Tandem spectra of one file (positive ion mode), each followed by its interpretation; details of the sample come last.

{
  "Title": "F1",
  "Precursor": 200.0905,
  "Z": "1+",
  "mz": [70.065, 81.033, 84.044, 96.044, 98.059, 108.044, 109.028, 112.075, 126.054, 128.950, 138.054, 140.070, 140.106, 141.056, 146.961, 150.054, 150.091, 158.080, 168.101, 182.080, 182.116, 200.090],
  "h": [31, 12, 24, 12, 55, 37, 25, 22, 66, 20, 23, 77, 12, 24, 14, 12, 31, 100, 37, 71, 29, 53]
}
The ion is C9H14NO4+. May be an in-source fragment. Estimated probability 1.00. It comes off at 1.2 min.

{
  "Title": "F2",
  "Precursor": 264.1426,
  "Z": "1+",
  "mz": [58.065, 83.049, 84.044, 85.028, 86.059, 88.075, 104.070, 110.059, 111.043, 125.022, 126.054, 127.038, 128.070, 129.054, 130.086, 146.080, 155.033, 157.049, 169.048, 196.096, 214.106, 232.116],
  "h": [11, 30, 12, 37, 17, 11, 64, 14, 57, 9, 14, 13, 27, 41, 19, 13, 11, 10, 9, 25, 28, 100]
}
Peaks explained: 232.116 C10H18NO5+, 129.054 C6H9O3+, 111.043 C6H7O2+, 104.070 C4H10NO2+, 85.028 C4H5O2+, 83.049 C5H7O+. Likely formula C11H21NO6 ([M+H]+, ion C11H22NO6+). Class: Organooxygen compounds. Estimated probability 0.94. It comes off at 1.1 min.

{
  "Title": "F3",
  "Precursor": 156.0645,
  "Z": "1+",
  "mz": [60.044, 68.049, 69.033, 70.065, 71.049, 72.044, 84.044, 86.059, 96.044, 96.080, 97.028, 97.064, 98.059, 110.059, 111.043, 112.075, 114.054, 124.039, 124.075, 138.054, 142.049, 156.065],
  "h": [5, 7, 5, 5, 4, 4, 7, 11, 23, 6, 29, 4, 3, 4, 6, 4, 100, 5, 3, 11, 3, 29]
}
The ion is C7H10NO3+. May be an in-source fragment. Estimated probability 0.99. It comes off at 1.2 min.

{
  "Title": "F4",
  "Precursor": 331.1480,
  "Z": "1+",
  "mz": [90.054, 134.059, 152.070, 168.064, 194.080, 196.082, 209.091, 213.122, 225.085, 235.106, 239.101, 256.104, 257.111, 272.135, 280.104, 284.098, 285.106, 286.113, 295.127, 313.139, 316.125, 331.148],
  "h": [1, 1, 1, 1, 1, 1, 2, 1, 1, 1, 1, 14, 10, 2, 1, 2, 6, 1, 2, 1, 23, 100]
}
Likely formula C14H22N2O7 ([M+H]+, ion C14H23N2O7+). Estimated probability 0.99. It comes off at 1.2 min.

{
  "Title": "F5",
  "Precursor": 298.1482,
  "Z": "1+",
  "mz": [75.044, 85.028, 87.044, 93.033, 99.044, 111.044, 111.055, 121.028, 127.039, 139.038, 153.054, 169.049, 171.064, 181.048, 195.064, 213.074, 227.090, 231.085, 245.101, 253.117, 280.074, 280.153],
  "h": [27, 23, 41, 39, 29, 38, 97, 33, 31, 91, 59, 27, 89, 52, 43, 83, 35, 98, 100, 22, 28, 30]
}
The ion is C11H24NO8+. This ion alone may not settle the call. Estimated probability 0.91. It comes off at 1.2 min.

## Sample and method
Source given for the study: environmental samples
Material: algae extract 5% in marine DOM
Extract: PPL solid-phase extraction
Method: laboratory 30
Project: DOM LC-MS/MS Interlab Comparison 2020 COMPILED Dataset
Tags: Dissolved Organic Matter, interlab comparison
